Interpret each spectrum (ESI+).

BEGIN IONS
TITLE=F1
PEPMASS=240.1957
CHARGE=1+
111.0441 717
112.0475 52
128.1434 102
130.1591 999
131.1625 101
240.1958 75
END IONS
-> C14H26NO2+; most likely C14H25NO2 as [M+H]+. No structure assigned. Eluted at 8.7 min.
Ranked candidates for C14H25NO2 [M+H]+: [5-[(octylamino)methyl]furan-2-yl]methanol, CCCCCCCCNCc1ccc(CO)o1, p=45%; [5-[(dibutylamino)methyl]furan-2-yl]methanol, CCCCN(CCCC)Cc1ccc(CO)o1, p=24%; [5-[[bis(2-methylpropyl)amino]methyl]furan-2-yl]methanol, CC(C)CN(Cc1ccc(CO)o1)CC(C)C, p=4%; none of these, p=27%
Peak assignments: 240.1958 C14H26NO2+ (precursor); 130.1591 C8H20N+; 128.1434 C8H18N+; 111.0441 C6H7O2+

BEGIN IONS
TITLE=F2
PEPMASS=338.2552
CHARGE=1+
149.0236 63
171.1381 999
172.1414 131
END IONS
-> C16H36NO6+; most likely C16H32O6 as [M+NH4]+. No structure assigned. Eluted at 8.7 min.
Ranked candidates for C16H32O6 [M+NH4]+: 2-[2-[2-(2-hydroxyethoxy)ethoxy]ethoxy]ethyl octanoate, CCCCCCCC(=O)OCCOCCOCCOCCO, p=23%; none of these, p=77%
Peak assignments: 171.1381 C10H19O2+

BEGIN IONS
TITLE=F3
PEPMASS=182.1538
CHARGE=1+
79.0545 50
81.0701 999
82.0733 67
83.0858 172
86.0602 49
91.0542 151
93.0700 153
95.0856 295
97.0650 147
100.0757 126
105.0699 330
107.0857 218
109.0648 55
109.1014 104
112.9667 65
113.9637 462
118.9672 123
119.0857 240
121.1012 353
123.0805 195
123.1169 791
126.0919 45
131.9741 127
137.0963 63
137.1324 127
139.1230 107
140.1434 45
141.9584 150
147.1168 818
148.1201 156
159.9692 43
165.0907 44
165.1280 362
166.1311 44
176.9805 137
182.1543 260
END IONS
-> Ion formula C11H20NO+; adduct and structure open. Eluted at 8.7 min.
Peak assignments: 182.1543 C11H20NO+ (precursor); 165.1280 C11H17O+ (NH3 lost); 147.1168 C11H15+ (H2O + NH3 lost); 140.1434 C9H18N+ (C2H2O lost); 137.1324 C10H17+ (CH3NO lost); 137.0963 C9H13O+ (C2H7N lost); 126.0919 C7H12NO+ (C4H8 lost); 123.1169 C9H15+ (C2H5NO lost); 123.0805 C8H11O+ (C3H9N lost); 121.1012 C9H13+ (C2H7NO lost); 119.0857 C9H11+ (C2H9NO lost); 109.1014 C8H13+ (C3H7NO lost); 109.0648 C7H9O+ (C4H11N lost); 107.0857 C8H11+ (C3H9NO lost); 105.0699 C8H9+ (C3H11NO lost); 100.0757 C5H10NO+ (C6H10 lost); 97.0650 C6H9O+ (C5H11N lost); 95.0856 C7H11+ (C4H9NO lost); 93.0700 C7H9+ (C4H11NO lost); 91.0542 C7H7+ (C4H13NO lost); 86.0602 C4H8NO+ (C7H12 lost); 83.0858 C6H11+ (C5H9NO lost); 81.0701 C6H9+; 79.0545 C6H7+

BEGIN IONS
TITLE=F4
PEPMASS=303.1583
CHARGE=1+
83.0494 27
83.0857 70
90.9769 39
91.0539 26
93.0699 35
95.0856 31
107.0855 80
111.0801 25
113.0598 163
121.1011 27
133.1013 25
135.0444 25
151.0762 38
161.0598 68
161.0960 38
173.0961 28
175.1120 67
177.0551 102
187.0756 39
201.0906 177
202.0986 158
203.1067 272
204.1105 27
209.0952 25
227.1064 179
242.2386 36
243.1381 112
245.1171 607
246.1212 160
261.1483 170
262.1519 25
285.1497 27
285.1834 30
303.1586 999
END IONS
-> Ion formula C18H23O4+; adduct and structure open. Eluted at 8.8 min.
Peak assignments: 303.1586 C18H23O4+ (precursor); 285.1497 C18H21O3+ (H2O lost); 261.1483 C16H21O3+ (C2H2O lost); 245.1171 C15H17O3+ (C3H6O lost); 243.1381 C16H19O2+ (C2H4O2 lost); 227.1064 C15H15O2+ (C3H8O2 lost); 209.0952 C15H13O+ (C3H10O3 lost); 203.1067 C13H15O2+; 202.0986 C13H14O2+•; 201.0906 C13H13O2+; 187.0756 C12H11O2+; 177.0551 C10H9O3+; 175.1120 C12H15O+; 173.0961 C12H13O+; 161.0960 C11H13O+; 161.0598 C10H9O2+; 151.0762 C9H11O2+; 135.0444 C8H7O2+; 133.1013 C10H13+; 121.1011 C9H13+; 113.0598 C6H9O2+; 111.0801 C7H11O+; 107.0855 C8H11+; 95.0856 C7H11+; 93.0699 C7H9+; 91.0539 C7H7+; 83.0857 C6H11+; 83.0494 C5H7O+

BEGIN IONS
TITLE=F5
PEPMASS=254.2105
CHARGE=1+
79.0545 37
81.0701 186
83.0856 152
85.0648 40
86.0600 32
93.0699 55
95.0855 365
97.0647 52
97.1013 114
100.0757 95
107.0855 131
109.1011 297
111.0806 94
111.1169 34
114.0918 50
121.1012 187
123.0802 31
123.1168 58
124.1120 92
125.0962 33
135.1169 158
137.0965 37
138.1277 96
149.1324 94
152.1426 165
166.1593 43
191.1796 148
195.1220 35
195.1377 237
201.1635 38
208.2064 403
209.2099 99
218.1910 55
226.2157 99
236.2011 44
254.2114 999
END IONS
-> Ion formula C15H28NO2+; adduct and structure open. Eluted at 8.9 min.
Peak assignments: 254.2114 C15H28NO2+ (precursor); 236.2011 C15H26NO+ (H2O lost); 226.2157 C14H28NO+ (CO lost); 218.1910 C15H24N+ (2 H2O lost); 208.2064 C14H26N+ (CH2O2 lost); 201.1635 C15H21+ (2 H2O + NH3 lost); 195.1377 C12H19O2+ (C3H9N lost); 191.1796 C14H23+ (CH5NO2 lost); 166.1593 C11H20N+ (C4H8O2 lost); 152.1426 C10H18N+; 149.1324 C11H17+; 138.1277 C9H16N+; 137.0965 C9H13O+; 135.1169 C10H15+; 125.0962 C8H13O+; 124.1120 C8H14N+; 123.1168 C9H15+; 123.0802 C8H11O+; 121.1012 C9H13+; 114.0918 C6H12NO+; 111.1169 C8H15+; 111.0806 C7H11O+; 109.1011 C8H13+; 107.0855 C8H11+; 100.0757 C5H10NO+; 97.1013 C7H13+; 97.0647 C6H9O+; 95.0855 C7H11+; 93.0699 C7H9+; 86.0600 C4H8NO+; 85.0648 C5H9O+; 83.0856 C6H11+; 81.0701 C6H9+; 79.0545 C6H7+

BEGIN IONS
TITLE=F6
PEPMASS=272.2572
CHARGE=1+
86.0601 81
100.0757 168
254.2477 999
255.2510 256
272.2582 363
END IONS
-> C16H34NO2+; most likely C16H33NO2 as [M+H]+. No structure assigned. Eluted at 8.9 min.
Ranked candidates for C16H33NO2 [M+H]+: CCCCCCCCCCCCN1CCOC(O)C1 (in silico), p=11%; none of these, p=89%
Peak assignments: 272.2582 C16H34NO2+ (precursor); 254.2477 C16H32NO+ (H2O lost); 100.0757 C5H10NO+; 86.0601 C4H8NO+

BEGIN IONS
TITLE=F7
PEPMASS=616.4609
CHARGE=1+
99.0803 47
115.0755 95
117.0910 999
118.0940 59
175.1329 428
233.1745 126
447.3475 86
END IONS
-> PPG (10), CC(O)COC(C)COC(C)COC(C)COC(C)COC(C)COC(C)COC(C)COC(C)COC(C)CO or a close isomer (C30H62O11, [M+NH4]+). Likely class: Organooxygen compounds. Eluted at 9.0 min.
Ranked candidates for C30H62O11 [M+NH4]+: PPG (10), CC(O)COC(C)COC(C)COC(C)COC(C)COC(C)COC(C)COC(C)COC(C)COC(C)CO, p=48%; CC(O)COC(C)COC(C)COC(C)COC(C)COCC(C)OCC(C)OCC(C)OCC(C)OCC(C)O, p=10%; none of these, p=42%
Peak assignments: 233.1745 C12H25O4+; 175.1329 C9H19O3+; 117.0910 C6H13O2+; 115.0755 C6H11O2+; 99.0803 C6H11O+

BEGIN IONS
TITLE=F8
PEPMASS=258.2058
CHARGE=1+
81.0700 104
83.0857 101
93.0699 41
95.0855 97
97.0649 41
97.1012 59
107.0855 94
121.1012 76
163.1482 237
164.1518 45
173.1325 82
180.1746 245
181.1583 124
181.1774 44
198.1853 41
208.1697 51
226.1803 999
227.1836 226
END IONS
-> C14H28NO3+; most likely C14H27NO3 as [M+H]+. No structure assigned. Likely class: Fatty Acyls. Eluted at 9.1 min.
Ranked candidates for C14H27NO3 [M+H]+: COC(=O)CCCCCCCCCCCC(N)=O (in silico), p=9%; 14-amino-14-oxotetradecanoic acid, NC(=O)CCCCCCCCCCCCC(=O)O (in silico), p=3%; none of these, p=88%
Peak assignments: 226.1803 C13H24NO2+ (CH4O lost); 208.1697 C13H22NO+ (CH6O2 lost); 198.1853 C12H24NO+ (C2H4O2 lost); 181.1583 C12H21O+ (C2H7NO2 lost); 180.1746 C12H22N+ (C2H6O3 lost); 173.1325 C13H17+ (CH11NO3 lost); 163.1482 C12H19+ (C2H9NO3 lost); 121.1012 C9H13+; 107.0855 C8H11+; 97.1012 C7H13+; 97.0649 C6H9O+; 95.0855 C7H11+; 93.0699 C7H9+; 83.0857 C6H11+; 81.0700 C6H9+

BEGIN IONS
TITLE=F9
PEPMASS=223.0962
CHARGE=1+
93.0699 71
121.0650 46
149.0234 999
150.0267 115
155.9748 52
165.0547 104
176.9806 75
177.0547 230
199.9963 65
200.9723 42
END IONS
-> Best structure, with high confidence: Diethyl phthalate, CCOC(=O)c1ccccc1C(=O)OCC (C12H14O4, [M+H]+). Eluted at 9.2 min.
Ranked candidates for C12H14O4 [M+H]+: Diethyl phthalate, CCOC(=O)c1ccccc1C(=O)OCC, p=92%; none of these, p=8%
Peak assignments: 177.0547 C10H9O3+ (C2H6O lost); 165.0547 C9H9O3+ (C3H6O lost); 149.0234 C8H5O3+ (C4H10O lost); 121.0650 C8H9O+; 93.0699 C7H9+

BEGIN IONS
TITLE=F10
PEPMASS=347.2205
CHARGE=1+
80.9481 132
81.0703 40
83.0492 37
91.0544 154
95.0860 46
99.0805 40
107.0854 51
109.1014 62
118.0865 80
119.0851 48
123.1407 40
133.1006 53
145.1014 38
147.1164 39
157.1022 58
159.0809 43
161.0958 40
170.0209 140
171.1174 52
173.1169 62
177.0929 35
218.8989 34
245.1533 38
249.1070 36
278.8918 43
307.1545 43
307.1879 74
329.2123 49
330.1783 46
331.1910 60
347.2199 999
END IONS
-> Ion formula C21H31O4+; adduct and structure open. Eluted at 9.3 min.
Peak assignments: 347.2199 C21H31O4+ (precursor); 331.1910 C20H27O4+ (CH4 lost); 329.2123 C21H29O3+ (H2O lost); 245.1533 C16H21O2+; 173.1169 C9H17O3+; 171.1174 C13H15+; 161.0958 C11H13O+; 159.0809 C11H11O+; 157.1022 C12H13+; 147.1164 C11H15+; 145.1014 C11H13+; 133.1006 C10H13+; 119.0851 C9H11+; 109.1014 C8H13+; 107.0854 C8H11+; 99.0805 C6H11O+; 95.0860 C7H11+; 91.0544 C7H7+; 83.0492 C5H7O+; 81.0703 C6H9+

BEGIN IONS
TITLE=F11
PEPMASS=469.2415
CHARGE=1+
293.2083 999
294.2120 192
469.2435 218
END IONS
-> C22H38NaO9+; most likely C22H38O9 as [M+Na]+. No structure assigned. Eluted at 9.3 min.
Peak assignments: 469.2435 C22H38NaO9+ (precursor); 293.2083 C16H30NaO3+

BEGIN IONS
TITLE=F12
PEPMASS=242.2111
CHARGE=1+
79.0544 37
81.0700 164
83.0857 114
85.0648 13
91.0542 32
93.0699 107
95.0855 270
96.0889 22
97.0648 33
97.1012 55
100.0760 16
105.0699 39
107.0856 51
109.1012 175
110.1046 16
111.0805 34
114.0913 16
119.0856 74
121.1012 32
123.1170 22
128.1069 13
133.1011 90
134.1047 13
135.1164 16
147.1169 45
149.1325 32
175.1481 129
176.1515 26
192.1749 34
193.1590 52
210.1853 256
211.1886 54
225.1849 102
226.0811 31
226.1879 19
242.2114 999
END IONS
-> Ion formula C14H28NO2+; adduct and structure open. Eluted at 9.3 min.
Peak assignments: 242.2114 C14H28NO2+ (precursor); 225.1849 C14H25O2+ (NH3 lost); 210.1853 C13H24NO+ (CH4O lost); 193.1590 C13H21O+ (CH7NO lost); 192.1749 C13H22N+ (CH6O2 lost); 175.1481 C13H19+ (CH9NO2 lost); 149.1325 C11H17+ (C3H11NO2 lost); 147.1169 C11H15+ (C3H13NO2 lost); 133.1011 C10H13+; 128.1069 C7H14NO+; 123.1170 C9H15+; 121.1012 C9H13+; 119.0856 C9H11+; 114.0913 C6H12NO+; 111.0805 C7H11O+; 109.1012 C8H13+; 107.0856 C8H11+; 105.0699 C8H9+; 100.0760 C5H10NO+; 97.1012 C7H13+; 97.0648 C6H9O+; 95.0855 C7H11+; 93.0699 C7H9+; 91.0542 C7H7+; 85.0648 C5H9O+; 83.0857 C6H11+; 81.0700 C6H9+; 79.0544 C6H7+

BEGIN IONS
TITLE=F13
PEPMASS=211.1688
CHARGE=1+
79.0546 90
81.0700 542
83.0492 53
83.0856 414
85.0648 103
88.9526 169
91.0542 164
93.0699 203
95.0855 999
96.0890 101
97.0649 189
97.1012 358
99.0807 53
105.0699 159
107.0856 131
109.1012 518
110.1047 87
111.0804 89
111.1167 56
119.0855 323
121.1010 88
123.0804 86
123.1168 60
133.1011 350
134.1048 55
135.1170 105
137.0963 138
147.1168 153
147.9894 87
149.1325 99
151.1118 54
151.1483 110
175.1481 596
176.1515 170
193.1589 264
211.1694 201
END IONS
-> Ion formula C13H23O2+; adduct and structure open. Eluted at 9.4 min.
Peak assignments: 211.1694 C13H23O2+ (precursor); 193.1589 C13H21O+ (H2O lost); 175.1481 C13H19+ (2 H2O lost); 151.1483 C11H19+ (C2H4O2 lost); 151.1118 C10H15O+ (C3H8O lost); 149.1325 C11H17+ (C2H6O2 lost); 147.1168 C11H15+ (C2H8O2 lost); 137.0963 C9H13O+ (C4H10O lost); 135.1170 C10H15+ (C3H8O2 lost); 133.1011 C10H13+ (C3H10O2 lost); 123.1168 C9H15+ (C4H8O2 lost); 123.0804 C8H11O+ (C5H12O lost); 121.1010 C9H13+ (C4H10O2 lost); 111.1167 C8H15+; 111.0804 C7H11O+; 109.1012 C8H13+; 107.0856 C8H11+; 105.0699 C8H9+; 99.0807 C6H11O+; 97.1012 C7H13+; 97.0649 C6H9O+; 95.0855 C7H11+; 93.0699 C7H9+; 91.0542 C7H7+; 85.0648 C5H9O+; 83.0856 C6H11+; 83.0492 C5H7O+; 81.0700 C6H9+; 79.0546 C6H7+

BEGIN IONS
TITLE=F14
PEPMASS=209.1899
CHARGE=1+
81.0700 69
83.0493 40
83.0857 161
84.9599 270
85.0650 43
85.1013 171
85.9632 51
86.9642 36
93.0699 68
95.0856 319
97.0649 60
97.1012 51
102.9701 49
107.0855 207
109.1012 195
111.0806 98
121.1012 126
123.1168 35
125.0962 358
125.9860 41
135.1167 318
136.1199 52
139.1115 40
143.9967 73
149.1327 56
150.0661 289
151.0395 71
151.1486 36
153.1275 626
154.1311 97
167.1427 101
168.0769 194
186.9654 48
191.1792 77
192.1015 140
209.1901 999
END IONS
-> Ion formula C14H25O+; adduct and structure open. Eluted at 9.4 min.
Peak assignments: 209.1901 C14H25O+ (precursor); 191.1792 C14H23+ (H2O lost); 167.1427 C11H19O+ (C3H6 lost); 153.1275 C10H17O+ (C4H8 lost); 151.1486 C11H19+ (C3H6O lost); 149.1327 C11H17+ (C3H8O lost); 139.1115 C9H15O+ (C5H10 lost); 135.1167 C10H15+ (C4H10O lost); 125.0962 C8H13O+ (C6H12 lost); 123.1168 C9H15+ (C5H10O lost); 121.1012 C9H13+ (C5H12O lost); 111.0806 C7H11O+ (C7H14 lost); 109.1012 C8H13+; 107.0855 C8H11+; 97.1012 C7H13+; 97.0649 C6H9O+; 95.0856 C7H11+; 93.0699 C7H9+; 85.1013 C6H13+; 85.0650 C5H9O+; 83.0857 C6H11+; 83.0493 C5H7O+; 81.0700 C6H9+

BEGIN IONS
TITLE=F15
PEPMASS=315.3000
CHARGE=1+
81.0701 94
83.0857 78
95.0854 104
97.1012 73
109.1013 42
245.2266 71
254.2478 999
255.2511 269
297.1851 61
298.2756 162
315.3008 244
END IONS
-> C18H39N2O2+; most likely C18H38N2O2 as [M+H]+. No structure assigned. Eluted at 9.4 min.
Peak assignments: 315.3008 C18H39N2O2+ (precursor); 298.2756 C18H36NO2+ (NH3 lost); 254.2478 C16H32NO+ (C2H7NO lost); 109.1013 C8H13+; 97.1012 C7H13+; 95.0854 C7H11+; 83.0857 C6H11+; 81.0701 C6H9+

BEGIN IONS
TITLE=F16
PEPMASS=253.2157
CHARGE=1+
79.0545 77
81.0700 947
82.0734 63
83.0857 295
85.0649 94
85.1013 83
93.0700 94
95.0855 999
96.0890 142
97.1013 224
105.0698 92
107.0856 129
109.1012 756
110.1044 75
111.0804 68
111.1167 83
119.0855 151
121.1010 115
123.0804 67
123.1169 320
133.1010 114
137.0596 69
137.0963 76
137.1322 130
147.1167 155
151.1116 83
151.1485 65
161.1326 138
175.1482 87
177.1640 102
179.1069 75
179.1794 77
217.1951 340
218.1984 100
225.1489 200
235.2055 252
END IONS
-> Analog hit: FA 20:2 | [M+H]+ | delta -56.0626 | -C4H8. (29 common, 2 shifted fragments) That gives C16H28O2 ([M+H]+). Reads as C4H8 fewer (shorter chain). Treat the relationship as a lead only. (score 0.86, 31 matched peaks). Eluted at 9.5 min.
Peak assignments: 235.2055 C16H27O+ (H2O lost); 217.1951 C16H25+ (2 H2O lost); 177.1640 C13H21+ (C3H8O2 lost); 175.1482 C13H19+ (C3H10O2 lost); 151.1485 C11H19+; 151.1116 C10H15O+; 137.1322 C10H17+; 137.0963 C9H13O+; 133.1010 C10H13+; 123.1169 C9H15+; 123.0804 C8H11O+; 121.1010 C9H13+; 119.0855 C9H11+; 111.1167 C8H15+; 111.0804 C7H11O+; 109.1012 C8H13+; 107.0856 C8H11+; 105.0698 C8H9+; 97.1013 C7H13+; 95.0855 C7H11+; 93.0700 C7H9+; 85.1013 C6H13+; 85.0649 C5H9O+; 83.0857 C6H11+; 81.0700 C6H9+; 79.0545 C6H7+

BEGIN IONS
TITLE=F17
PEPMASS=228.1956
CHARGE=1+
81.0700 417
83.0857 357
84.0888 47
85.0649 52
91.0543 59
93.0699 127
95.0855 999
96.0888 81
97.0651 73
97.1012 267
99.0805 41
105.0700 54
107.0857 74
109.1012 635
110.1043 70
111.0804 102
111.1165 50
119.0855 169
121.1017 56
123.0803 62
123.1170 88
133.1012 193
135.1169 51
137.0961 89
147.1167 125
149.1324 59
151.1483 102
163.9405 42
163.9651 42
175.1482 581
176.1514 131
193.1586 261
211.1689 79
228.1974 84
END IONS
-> Ion formula C13H26NO2+; adduct and structure open. Eluted at 9.6 min.
Peak assignments: 228.1974 C13H26NO2+ (precursor); 211.1689 C13H23O2+ (NH3 lost); 193.1586 C13H21O+ (H2O + NH3 lost); 175.1482 C13H19+ (2 H2O + NH3 lost); 151.1483 C11H19+ (C2H7NO2 lost); 149.1324 C11H17+ (C2H9NO2 lost); 147.1167 C11H15+ (C2H11NO2 lost); 135.1169 C10H15+ (C3H11NO2 lost); 133.1012 C10H13+ (C3H13NO2 lost); 123.1170 C9H15+; 123.0803 C8H11O+; 121.1017 C9H13+; 119.0855 C9H11+; 111.1165 C8H15+; 111.0804 C7H11O+; 109.1012 C8H13+; 107.0857 C8H11+; 105.0700 C8H9+; 99.0805 C6H11O+; 97.1012 C7H13+; 97.0651 C6H9O+; 95.0855 C7H11+; 93.0699 C7H9+; 91.0543 C7H7+; 85.0649 C5H9O+; 83.0857 C6H11+; 81.0700 C6H9+

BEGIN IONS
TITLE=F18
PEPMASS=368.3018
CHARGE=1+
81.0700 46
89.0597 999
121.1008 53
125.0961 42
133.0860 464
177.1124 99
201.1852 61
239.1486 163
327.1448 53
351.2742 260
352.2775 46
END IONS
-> C18H42NO6+; most likely C18H38O6 as [M+NH4]+. No structure assigned. Eluted at 9.6 min.
Ranked candidates for C18H38O6 [M+NH4]+: 3,6,9,12,15-Pentaoxatricosan-1-ol, CCCCCCCCOCCOCCOCCOCCOCCO, p=36%; none of these, p=64%
Peak assignments: 351.2742 C18H39O6+ (NH3 lost); 239.1486 C10H23O6+; 201.1852 C12H25O2+; 177.1124 C8H17O4+; 133.0860 C6H13O3+; 125.0961 C8H13O+; 121.1008 C9H13+; 89.0597 C4H9O2+; 81.0700 C6H9+

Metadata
Source given for the study: environmental samples
MS platform: Q Exactive
Preparation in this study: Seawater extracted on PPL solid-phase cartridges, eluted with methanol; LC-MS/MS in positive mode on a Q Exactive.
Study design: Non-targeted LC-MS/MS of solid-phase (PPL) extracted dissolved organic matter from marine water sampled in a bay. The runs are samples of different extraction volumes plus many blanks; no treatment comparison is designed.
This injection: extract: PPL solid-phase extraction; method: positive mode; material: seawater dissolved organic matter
Dataset: Marine DOM Hawaii K-Bay Survey
Repository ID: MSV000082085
